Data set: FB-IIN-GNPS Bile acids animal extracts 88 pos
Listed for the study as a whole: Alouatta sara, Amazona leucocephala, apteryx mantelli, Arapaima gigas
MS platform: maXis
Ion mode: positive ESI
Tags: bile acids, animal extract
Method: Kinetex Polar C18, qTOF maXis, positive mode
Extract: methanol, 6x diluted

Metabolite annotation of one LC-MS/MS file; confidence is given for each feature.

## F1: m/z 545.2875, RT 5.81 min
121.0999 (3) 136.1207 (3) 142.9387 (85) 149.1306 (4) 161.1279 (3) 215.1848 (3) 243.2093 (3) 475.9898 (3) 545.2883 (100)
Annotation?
No annotation.

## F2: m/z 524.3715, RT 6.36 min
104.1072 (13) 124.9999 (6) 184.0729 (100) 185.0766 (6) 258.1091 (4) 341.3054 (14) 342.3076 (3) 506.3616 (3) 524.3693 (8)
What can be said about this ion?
Lipid: LPC 18:0 (C26H54NO7P, [M+H]+).
Peak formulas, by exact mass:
  104.1072 C5H14NO+
  124.9999 C2H6O4P+
  184.0729 C5H15NO4P+
  341.3054 C21H41O3+ (C5H14NO4P lost)
  524.3693 precursor

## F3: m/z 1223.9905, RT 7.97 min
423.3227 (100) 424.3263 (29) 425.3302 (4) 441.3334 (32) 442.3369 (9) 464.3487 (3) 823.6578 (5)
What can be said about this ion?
No annotation.

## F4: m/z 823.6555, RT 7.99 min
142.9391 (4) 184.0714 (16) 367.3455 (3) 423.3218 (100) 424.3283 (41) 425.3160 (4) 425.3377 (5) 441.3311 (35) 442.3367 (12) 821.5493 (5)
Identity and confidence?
The ion is C54H88NaO4+. Estimated probability 0.94.
Peak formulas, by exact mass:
  423.3218 C27H44NaO2+
  425.3377 C27H46NaO2+

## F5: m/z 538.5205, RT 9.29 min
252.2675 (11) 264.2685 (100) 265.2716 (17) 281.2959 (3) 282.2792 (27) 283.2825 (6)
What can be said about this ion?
Lipid: Cer 18:1;O2/16:0 (C34H67NO3, [M+H]+).
Peak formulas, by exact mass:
  252.2675 C17H34N+
  264.2685 C18H34N+
  282.2792 C18H36NO+

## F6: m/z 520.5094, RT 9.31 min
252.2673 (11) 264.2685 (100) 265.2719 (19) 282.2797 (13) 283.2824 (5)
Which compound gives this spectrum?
ceramide; Cer 18:1;O2/16:0; C34H67NO3; [M+H-H2O]+. Double-bond positions are not determined.
Peak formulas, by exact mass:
  264.2685 C18H34N+
  282.2797 C18H36NO+

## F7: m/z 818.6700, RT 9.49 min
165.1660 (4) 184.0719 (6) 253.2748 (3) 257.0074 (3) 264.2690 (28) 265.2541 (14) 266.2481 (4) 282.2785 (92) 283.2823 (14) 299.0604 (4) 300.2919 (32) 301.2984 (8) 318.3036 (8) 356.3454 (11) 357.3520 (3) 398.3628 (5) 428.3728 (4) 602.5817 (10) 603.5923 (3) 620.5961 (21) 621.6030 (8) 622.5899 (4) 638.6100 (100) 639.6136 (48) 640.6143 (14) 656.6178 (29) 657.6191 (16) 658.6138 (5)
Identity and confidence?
C46H92NO10+; most likely C46H91NO10 as [M+H]+. No structure assigned. Estimated probability 0.98.
Peak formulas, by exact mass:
  264.2690 C18H34N+
  282.2785 C18H36NO+
  398.3628 C24H48NO3+
  620.5961 C40H78NO3+ (C6H14O7 lost)
  638.6100 C40H80NO4+ (C6H12O6 lost)
  656.6178 C40H82NO5+ (C6H10O5 lost)
  657.6191 C44H81O3+ (C2H11NO7 lost)
  658.6138 C43H80NO3+ (C3H12O7 lost)

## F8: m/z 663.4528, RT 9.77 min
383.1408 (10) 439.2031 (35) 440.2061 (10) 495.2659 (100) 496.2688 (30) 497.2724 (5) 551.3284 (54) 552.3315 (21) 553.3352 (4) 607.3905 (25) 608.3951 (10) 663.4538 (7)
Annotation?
[M+H]+ of Tris(2,4-di-tert-butylphenyl)phosphate (C42H63O4P); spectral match. CC(C)(C)c1ccc(OP(=O)(Oc2ccc(C(C)(C)C)cc2C(C)(C)C)Oc2ccc(C(C)(C)C)cc2C(C)(C)C)c(C(C)(C)C)c1 Stereochemistry is not determined.
Peak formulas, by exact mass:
  383.1408 C22H24O4P+
  439.2031 C26H32O4P+
  495.2659 C30H40O4P+ (C12H24 lost)
  551.3284 C34H48O4P+ (C8H16 lost)
  607.3905 C38H56O4P+ (C4H8 lost)
  663.4538 precursor

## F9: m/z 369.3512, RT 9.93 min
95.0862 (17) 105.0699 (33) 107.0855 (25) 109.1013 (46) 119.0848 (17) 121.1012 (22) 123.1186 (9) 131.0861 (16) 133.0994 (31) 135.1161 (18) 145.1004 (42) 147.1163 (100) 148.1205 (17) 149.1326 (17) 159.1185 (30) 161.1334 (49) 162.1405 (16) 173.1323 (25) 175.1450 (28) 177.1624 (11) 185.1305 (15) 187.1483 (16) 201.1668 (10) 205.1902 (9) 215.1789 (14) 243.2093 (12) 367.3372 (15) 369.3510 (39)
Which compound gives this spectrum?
The ion is C27H45+. Estimated probability 1.00.
Peak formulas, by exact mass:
  95.0862 C7H11+
  105.0699 C8H9+
  107.0855 C8H11+
  109.1013 C8H13+
  119.0848 C9H11+
  121.1012 C9H13+
  131.0861 C10H11+
  135.1161 C10H15+
  145.1004 C11H13+
  147.1163 C11H15+
  149.1326 C11H17+
  161.1334 C12H17+
  162.1405 C12H18+•
  173.1323 C13H17+ (C14H28 lost)
  187.1483 C14H19+ (C13H26 lost)
  215.1789 C16H23+ (C11H22 lost)
  369.3510 precursor

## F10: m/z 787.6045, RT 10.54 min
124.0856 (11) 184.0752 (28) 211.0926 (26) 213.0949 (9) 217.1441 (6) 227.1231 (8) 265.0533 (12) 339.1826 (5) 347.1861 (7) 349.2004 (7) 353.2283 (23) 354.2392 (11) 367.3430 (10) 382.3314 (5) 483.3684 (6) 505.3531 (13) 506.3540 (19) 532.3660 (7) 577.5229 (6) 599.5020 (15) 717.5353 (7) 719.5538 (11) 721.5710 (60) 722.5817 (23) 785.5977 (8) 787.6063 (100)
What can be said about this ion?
Unassigned.

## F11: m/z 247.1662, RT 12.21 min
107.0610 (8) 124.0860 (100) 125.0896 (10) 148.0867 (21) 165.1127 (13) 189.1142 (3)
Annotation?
The ion is C12H19N6+. Another ion of the same compound would help confirm this. Estimated probability 0.97.
Peak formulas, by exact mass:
  107.0610 C6H7N2+ (C6H12N4 lost)
  124.0860 C6H10N3+ (C6H9N3 lost)
  148.0867 C8H10N3+ (C4H9N3 lost)
  165.1127 C8H13N4+ (C4H6N2 lost)
